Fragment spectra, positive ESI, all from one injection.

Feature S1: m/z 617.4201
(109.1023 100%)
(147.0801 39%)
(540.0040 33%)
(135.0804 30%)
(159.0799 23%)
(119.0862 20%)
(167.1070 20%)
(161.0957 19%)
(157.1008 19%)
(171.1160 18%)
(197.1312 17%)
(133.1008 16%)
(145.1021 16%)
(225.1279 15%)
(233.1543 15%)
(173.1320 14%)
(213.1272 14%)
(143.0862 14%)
C40H57O5+; most likely C40H56O5 as [M+H]+. No structure assigned. Retention 7.4 min.
Peak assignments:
- 109.1023 C8H13+
- 119.0862 C9H11+
- 133.1008 C10H13+
- 135.0804 C9H11O+
- 143.0862 C11H11+
- 145.1021 C11H13+
- 147.0801 C10H11O+
- 157.1008 C12H13+
- 159.0799 C11H11O+
- 161.0957 C11H13O+
- 167.1070 C10H15O2+
- 173.1320 C13H17+
- 213.1272 C15H17O+
- 225.1279 C16H17O+
- 233.1543 C15H21O2+
Structure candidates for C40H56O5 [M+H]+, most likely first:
- Fucoxanthinol, CC(C=C=C1C(C)(C)CC(O)CC1(C)O)=CC=CC(C)=CC=CC=C(C)C=CC=C(C)C(=O)CC12OC1(C)CC(O)CC2(C)C, p=0.44
- Allenicmytiloxanthin, CC(C=C=C1C(C)(C)CC(O)CC1(C)O)=CC=CC(C)=CC=CC=C(C)C=CC=C(C)C(O)=CC(=O)C1(C)CC(O)CC1(C)C, p=0.05
- CC(C=CC=C(C)C=CC12OC1(C)CC(O)CC2(C)C)=CC=CC=C(C)C=CC=C(C=C=C1C(C)(C)CC(O)CC1(C)O)CO, p=0.05
- something else, p=0.46

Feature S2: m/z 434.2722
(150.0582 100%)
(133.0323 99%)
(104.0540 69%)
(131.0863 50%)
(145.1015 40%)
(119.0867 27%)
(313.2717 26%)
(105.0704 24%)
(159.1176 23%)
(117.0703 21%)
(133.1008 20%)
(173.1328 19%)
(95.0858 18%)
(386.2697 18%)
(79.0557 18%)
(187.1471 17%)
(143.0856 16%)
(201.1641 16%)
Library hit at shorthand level: FA 20:5 amide of methionine | C25H39NO3S | [M+H]+. Double-bond position and branching are not determined. Retention 7.5 min.
Peak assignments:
- 95.0858 C7H11+
- 104.0540 C4H10NS+
- 105.0704 C8H9+
- 117.0703 C9H9+
- 119.0867 C9H11+
- 131.0863 C10H11+
- 133.0323 C5H9O2S+
- 133.1008 C10H13+
- 143.0856 C11H11+
- 145.1015 C11H13+
- 150.0582 C5H12NO2S+
- 159.1176 C12H15+
- 173.1328 C13H17+
- 201.1641 C15H21+
- 386.2697 C24H36NO3+

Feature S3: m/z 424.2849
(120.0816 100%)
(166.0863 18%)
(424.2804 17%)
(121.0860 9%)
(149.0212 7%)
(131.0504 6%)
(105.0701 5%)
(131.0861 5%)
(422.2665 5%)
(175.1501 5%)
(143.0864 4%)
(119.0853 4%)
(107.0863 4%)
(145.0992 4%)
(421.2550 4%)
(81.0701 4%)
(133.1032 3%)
C27H38NO3+; most likely C27H37NO3 as [M+H]+. No structure assigned. Class: Carboxylic acids and derivatives. Retention 7.5 min.
Peak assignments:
- 105.0701 C8H9+
- 119.0853 C9H11+
- 120.0816 C8H10N+
- 131.0504 C9H7O+
- 131.0861 C10H11+
- 143.0864 C11H11+
- 166.0863 C9H12NO2+

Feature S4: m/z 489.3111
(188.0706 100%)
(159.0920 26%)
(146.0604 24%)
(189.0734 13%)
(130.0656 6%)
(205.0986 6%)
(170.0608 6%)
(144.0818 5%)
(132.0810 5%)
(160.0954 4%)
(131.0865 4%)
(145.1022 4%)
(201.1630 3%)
Lipid FA 20:5 amide of tryptophan (C31H40N2O3, [M+H]+), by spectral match. Double-bond position and branching are not determined. Retention 7.5 min.
Peak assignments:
- 130.0656 C9H8N+
- 131.0865 C10H11+
- 132.0810 C9H10N+
- 144.0818 C10H10N+
- 145.1022 C11H13+
- 146.0604 C9H8NO+
- 159.0920 C10H11N2+
- 170.0608 C11H8NO+
- 188.0706 C11H10NO2+
- 205.0986 C11H13N2O2+

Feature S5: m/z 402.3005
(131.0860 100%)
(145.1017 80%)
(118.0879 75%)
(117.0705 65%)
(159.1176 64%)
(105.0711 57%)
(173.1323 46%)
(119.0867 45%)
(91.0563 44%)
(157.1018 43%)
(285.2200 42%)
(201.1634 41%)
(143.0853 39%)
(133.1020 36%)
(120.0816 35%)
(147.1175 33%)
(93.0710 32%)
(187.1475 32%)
Lipid FA 20:5 amide of valine (C25H39NO3, [M+H]+), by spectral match. Retention 7.5 min.
Peak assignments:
- 93.0710 C7H9+
- 105.0711 C8H9+
- 117.0705 C9H9+
- 119.0867 C9H11+
- 131.0860 C10H11+
- 133.1020 C10H13+
- 143.0853 C11H11+
- 145.1017 C11H13+
- 147.1175 C11H15+
- 157.1018 C12H13+
- 159.1176 C12H15+
- 173.1323 C13H17+
- 201.1634 C15H21+

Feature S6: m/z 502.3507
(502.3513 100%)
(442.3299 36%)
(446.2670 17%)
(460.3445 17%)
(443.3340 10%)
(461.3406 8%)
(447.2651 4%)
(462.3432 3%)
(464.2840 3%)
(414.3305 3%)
Composition C28H49NNaO5+; not identified further. Another ion of the same compound would help confirm this. Retention 7.5 min.
Peak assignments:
- 442.3299 C26H45NNaO3+
- 460.3445 C28H46NO4+
- 502.3513 C28H49NNaO5+ precursor

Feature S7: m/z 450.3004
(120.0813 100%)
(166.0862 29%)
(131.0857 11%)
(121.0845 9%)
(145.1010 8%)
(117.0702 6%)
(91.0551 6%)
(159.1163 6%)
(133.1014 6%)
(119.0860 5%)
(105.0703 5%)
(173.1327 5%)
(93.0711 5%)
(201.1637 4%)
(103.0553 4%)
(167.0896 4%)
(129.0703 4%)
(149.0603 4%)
[M+H]+ of FA 20:5 amide of phenylalanine, C29H39NO3; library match, given at the level the spectrum supports. Double-bond position and branching are not determined. Retention 7.8 min.
Peak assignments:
- 91.0551 C7H7+
- 93.0711 C7H9+
- 103.0553 C8H7+
- 105.0703 C8H9+
- 117.0702 C9H9+
- 119.0860 C9H11+
- 120.0813 C8H10N+
- 129.0703 C10H9+
- 131.0857 C10H11+
- 133.1014 C10H13+
- 145.1010 C11H13+
- 149.0603 C9H9O2+
- 159.1163 C12H15+
- 166.0862 C9H12NO2+
- 173.1327 C13H17+
- 201.1637 C15H21+

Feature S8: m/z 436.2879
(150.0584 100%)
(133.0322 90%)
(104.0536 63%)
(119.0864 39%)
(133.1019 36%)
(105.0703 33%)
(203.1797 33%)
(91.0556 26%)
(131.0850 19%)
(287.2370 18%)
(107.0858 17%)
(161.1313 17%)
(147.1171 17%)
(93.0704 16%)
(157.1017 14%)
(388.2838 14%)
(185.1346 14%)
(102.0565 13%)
C25H42NO3S+; most likely C25H41NO3S as [M+H]+. No structure assigned. Class: Carboxylic acids and derivatives. Retention 7.8 min.
Peak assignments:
- 93.0704 C7H9+
- 104.0536 C4H10NS+
- 105.0703 C8H9+
- 107.0858 C8H11+
- 119.0864 C9H11+
- 131.0850 C10H11+
- 133.0322 C5H9O2S+
- 133.1019 C10H13+
- 147.1171 C11H15+
- 150.0584 C5H12NO2S+
- 157.1017 C12H13+
- 203.1797 C15H23+
- 287.2370 C20H31O+

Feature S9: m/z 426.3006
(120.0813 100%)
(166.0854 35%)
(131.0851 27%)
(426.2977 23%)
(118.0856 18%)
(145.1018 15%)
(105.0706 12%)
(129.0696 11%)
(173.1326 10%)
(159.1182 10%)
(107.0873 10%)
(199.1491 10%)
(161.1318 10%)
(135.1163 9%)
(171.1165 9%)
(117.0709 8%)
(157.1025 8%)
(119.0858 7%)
C27H40NO3+; most likely C27H39NO3 as [M+H]+. No structure assigned. Class: Carboxylic acids and derivatives. Retention 7.8 min.
Peak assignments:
- 105.0706 C8H9+
- 117.0709 C9H9+
- 118.0856 C5H12NO2+
- 119.0858 C9H11+
- 120.0813 C8H10N+
- 129.0696 C10H9+
- 131.0851 C10H11+
- 135.1163 C10H15+
- 145.1018 C11H13+
- 157.1025 C12H13+
- 159.1182 C12H15+
- 171.1165 C13H15+
- 173.1326 C13H17+
- 199.1491 C15H19+
- 426.2977 C27H40NO3+ precursor

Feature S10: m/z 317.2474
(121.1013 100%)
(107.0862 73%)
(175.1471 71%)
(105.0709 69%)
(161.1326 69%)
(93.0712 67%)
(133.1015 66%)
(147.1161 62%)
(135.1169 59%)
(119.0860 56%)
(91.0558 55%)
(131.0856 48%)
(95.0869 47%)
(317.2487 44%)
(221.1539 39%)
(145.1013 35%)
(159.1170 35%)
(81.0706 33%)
Composition C21H33O2+; not identified further. Retention 7.9 min.
Peak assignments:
- 81.0706 C6H9+
- 105.0709 C8H9+
- 107.0862 C8H11+
- 119.0860 C9H11+
- 121.1013 C9H13+
- 131.0856 C10H11+
- 133.1015 C10H13+
- 135.1169 C10H15+
- 145.1013 C11H13+
- 159.1170 C12H15+
- 161.1326 C12H17+
- 221.1539 C14H21O2+
- 317.2487 C21H33O2+ precursor

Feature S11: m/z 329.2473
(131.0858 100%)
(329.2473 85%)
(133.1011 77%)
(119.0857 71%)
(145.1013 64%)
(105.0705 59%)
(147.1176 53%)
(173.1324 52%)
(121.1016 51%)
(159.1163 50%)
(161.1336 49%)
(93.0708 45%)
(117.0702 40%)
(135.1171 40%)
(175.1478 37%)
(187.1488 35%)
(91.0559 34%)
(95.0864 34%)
Composition C22H33O2+; not identified further. Class: Fatty Acyls. Retention 8.0 min.
Peak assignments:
- 93.0708 C7H9+
- 95.0864 C7H11+
- 105.0705 C8H9+
- 117.0702 C9H9+
- 119.0857 C9H11+
- 121.1016 C9H13+
- 131.0858 C10H11+
- 133.1011 C10H13+
- 135.1171 C10H15+
- 145.1013 C11H13+
- 147.1176 C11H15+
- 159.1163 C12H15+
- 161.1336 C12H17+
- 173.1324 C13H17+
- 175.1478 C13H19+
- 187.1488 C14H19+
- 329.2473 C22H33O2+ precursor

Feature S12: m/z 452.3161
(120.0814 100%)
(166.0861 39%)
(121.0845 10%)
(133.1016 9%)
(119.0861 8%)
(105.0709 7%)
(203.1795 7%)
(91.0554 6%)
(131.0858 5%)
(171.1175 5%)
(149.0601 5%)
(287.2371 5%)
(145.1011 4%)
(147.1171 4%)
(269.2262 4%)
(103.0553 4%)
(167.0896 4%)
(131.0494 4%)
Lipid FA 20:4 amide of phenylalanine (C29H41NO3, [M+H]+), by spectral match. Belongs to N-acyl amide. Retention 8.1 min.
Peak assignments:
- 91.0554 C7H7+
- 103.0553 C8H7+
- 105.0709 C8H9+
- 119.0861 C9H11+
- 120.0814 C8H10N+
- 131.0494 C9H7O+
- 131.0858 C10H11+
- 133.1016 C10H13+
- 145.1011 C11H13+
- 147.1171 C11H15+
- 149.0601 C9H9O2+
- 166.0861 C9H12NO2+
- 171.1175 C13H15+
- 203.1795 C15H23+
- 269.2262 C20H29+
- 287.2371 C20H31O+

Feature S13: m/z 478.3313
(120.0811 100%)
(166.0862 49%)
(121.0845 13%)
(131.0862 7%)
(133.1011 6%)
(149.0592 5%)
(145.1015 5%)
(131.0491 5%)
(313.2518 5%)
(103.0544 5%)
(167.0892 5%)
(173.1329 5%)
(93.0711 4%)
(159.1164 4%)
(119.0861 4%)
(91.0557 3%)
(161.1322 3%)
[M+H]+ of FA 22:5 amide of phenylalanine, C31H43NO3; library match, given at the level the spectrum supports. Class: N-acyl amide. Retention 8.1 min.
Peak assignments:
- 103.0544 C8H7+
- 119.0861 C9H11+
- 120.0811 C8H10N+
- 131.0491 C9H7O+
- 131.0862 C10H11+
- 133.1011 C10H13+
- 145.1015 C11H13+
- 149.0592 C9H9O2+
- 159.1164 C12H15+
- 161.1322 C12H17+
- 166.0862 C9H12NO2+
- 173.1329 C13H17+

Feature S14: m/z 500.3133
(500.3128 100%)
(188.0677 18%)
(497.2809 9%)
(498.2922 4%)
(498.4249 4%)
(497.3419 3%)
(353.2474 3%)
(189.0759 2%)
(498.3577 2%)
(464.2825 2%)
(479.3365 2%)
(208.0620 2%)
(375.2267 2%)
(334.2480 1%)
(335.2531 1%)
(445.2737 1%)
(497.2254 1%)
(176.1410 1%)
C31H43NNaO3+; most likely C31H43NO3 as [M+Na]+. No structure assigned. Another ion of the same compound would help confirm this. Retention 8.1 min.
Peak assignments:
- 176.1410 C10H19NNa+
- 188.0677 C9H11NNaO2+
- 189.0759 C9H12NNaO2+•
- 353.2474 C24H33O2+
- 500.3128 C31H43NNaO3+ precursor

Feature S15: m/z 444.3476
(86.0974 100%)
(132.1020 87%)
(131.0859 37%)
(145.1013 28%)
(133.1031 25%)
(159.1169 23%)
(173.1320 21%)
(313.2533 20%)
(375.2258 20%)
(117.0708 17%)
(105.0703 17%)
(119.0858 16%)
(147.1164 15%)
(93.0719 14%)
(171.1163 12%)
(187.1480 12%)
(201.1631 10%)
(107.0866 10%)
FA 22:5 amide of leucine, C28H45NO3, [M+H]+ (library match). Compound class: N-acyl amide. Retention 8.2 min.
Peak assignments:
- 86.0974 C5H12N+
- 105.0703 C8H9+
- 107.0866 C8H11+
- 117.0708 C9H9+
- 119.0858 C9H11+
- 131.0859 C10H11+
- 132.1020 C6H14NO2+
- 145.1013 C11H13+
- 147.1164 C11H15+
- 159.1169 C12H15+
- 171.1163 C13H15+
- 173.1320 C13H17+
- 187.1480 C14H19+
- 313.2533 C22H33O+

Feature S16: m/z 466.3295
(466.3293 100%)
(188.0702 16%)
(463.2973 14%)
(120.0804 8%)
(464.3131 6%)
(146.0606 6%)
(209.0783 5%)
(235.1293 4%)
C28H45NNaO3+; most likely C28H45NO3 as [M+Na]+. No structure assigned. Class: Carboxylic acids and derivatives. Another ion of the same compound would help confirm this. Retention 8.2 min.
Peak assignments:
- 120.0804 C8H10N+
- 146.0606 C9H8NO+
- 188.0702 C11H10NO2+
- 466.3293 C28H45NNaO3+ precursor

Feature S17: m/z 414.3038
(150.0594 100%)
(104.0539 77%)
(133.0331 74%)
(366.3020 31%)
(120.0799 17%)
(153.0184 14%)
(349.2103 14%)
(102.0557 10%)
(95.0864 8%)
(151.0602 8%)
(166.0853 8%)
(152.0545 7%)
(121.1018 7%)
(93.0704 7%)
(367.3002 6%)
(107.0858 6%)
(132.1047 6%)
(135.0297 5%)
C23H44NO3S+; most likely C23H43NO3S as [M+H]+. No structure assigned. Retention 8.2 min.
Peak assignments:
- 93.0704 C7H9+
- 95.0864 C7H11+
- 102.0557 C4H8NO2+
- 104.0539 C4H10NS+
- 107.0858 C8H11+
- 121.1018 C9H13+
- 133.0331 C5H9O2S+
- 150.0594 C5H12NO2S+
- 366.3020 C22H40NO3+

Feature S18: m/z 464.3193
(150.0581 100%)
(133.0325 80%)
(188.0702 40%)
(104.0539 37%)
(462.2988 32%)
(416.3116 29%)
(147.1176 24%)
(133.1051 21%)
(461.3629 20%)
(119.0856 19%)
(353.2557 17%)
C27H46NO3S+; most likely C27H45NO3S as [M+H]+. No structure assigned. Class: Carboxylic acids and derivatives. Retention 8.3 min.
Peak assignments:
- 104.0539 C4H10NS+
- 119.0856 C9H11+
- 133.0325 C5H9O2S+
- 133.1051 C7H17S+
- 147.1176 C11H15+
- 150.0581 C5H12NO2S+
- 188.0702 C11H10NO2+

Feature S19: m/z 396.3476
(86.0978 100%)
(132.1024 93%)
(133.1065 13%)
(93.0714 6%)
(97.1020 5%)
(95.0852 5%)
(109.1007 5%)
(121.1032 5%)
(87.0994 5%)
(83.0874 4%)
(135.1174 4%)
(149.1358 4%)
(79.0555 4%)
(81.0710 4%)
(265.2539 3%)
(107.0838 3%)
C24H45NO3, seen as [M+H]+: FA 18:1 amide of leucine. Belongs to N-acyl amide. Retention 8.5 min.
Peak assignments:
- 81.0710 C6H9+
- 95.0852 C7H11+
- 97.1020 C7H13+
- 109.1007 C8H13+
- 132.1024 C6H14NO2+
- 135.1174 C10H15+
- 265.2539 C18H33O+

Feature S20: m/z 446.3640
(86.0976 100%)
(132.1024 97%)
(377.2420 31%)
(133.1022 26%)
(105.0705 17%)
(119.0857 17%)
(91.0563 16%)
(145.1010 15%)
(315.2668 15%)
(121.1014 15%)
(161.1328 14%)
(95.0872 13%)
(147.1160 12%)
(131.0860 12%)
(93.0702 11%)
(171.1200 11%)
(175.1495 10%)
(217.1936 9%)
FA 22:4 amide of leucine, C28H47NO3, [M+H]+ (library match). Belongs to N-acyl amide. Retention 8.5 min.
Peak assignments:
- 93.0702 C7H9+
- 105.0705 C8H9+
- 119.0857 C9H11+
- 121.1014 C9H13+
- 131.0860 C10H11+
- 132.1024 C6H14NO2+
- 133.1022 C10H13+
- 145.1010 C11H13+
- 161.1328 C12H17+
- 175.1495 C13H19+

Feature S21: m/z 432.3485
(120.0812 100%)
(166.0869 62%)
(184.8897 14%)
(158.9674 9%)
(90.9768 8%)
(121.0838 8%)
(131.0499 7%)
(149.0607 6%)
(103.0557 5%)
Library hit: CCCCCCCCCCCCCCCCCC(=O)NC(Cc1ccccc1)C(=O)O; C27H45NO3; [M+H]+. The spectrum does not place double bonds or branches. Retention 8.9 min.
Peak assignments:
- 120.0812 C8H10N+
- 131.0499 C9H7O+
- 149.0607 C9H9O2+
- 166.0869 C9H12NO2+

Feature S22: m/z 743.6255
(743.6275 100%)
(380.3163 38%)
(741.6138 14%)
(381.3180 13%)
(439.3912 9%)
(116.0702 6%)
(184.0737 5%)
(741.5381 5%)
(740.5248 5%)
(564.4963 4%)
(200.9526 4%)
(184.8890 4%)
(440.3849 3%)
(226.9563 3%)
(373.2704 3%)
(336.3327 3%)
Unknown. Retention 9.2 min.

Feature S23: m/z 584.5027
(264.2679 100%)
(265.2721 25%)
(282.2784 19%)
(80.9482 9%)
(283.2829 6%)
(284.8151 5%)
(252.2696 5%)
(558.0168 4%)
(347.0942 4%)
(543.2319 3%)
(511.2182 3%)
No annotation. Retention 10.1 min.

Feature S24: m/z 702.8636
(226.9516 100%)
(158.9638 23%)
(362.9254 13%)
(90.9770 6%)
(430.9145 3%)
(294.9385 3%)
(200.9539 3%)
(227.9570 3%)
No annotation. Retention 11.4 min.

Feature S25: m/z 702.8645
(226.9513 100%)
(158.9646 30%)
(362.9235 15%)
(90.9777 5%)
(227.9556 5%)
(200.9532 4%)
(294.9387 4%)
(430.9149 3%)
Not annotated. Retention 11.4 min.

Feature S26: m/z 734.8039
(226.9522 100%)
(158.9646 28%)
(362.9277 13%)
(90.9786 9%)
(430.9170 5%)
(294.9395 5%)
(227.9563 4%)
Not annotated. Retention 11.9 min.

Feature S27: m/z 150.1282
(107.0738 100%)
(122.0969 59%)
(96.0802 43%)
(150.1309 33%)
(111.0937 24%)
Composition C10H16N+; not identified further. Retention 12.0 min.
Peak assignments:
- 96.0802 C6H10N+
- 107.0738 C7H9N+•
- 122.0969 C8H12N+

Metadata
Sample origin: Kyphosus cinerascens
MS platform: maXis
Preparation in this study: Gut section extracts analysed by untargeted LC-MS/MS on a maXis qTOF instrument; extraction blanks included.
Setting: wild-caught
Treatment: wild diet
Material: gut (foregut or midgut)
Title: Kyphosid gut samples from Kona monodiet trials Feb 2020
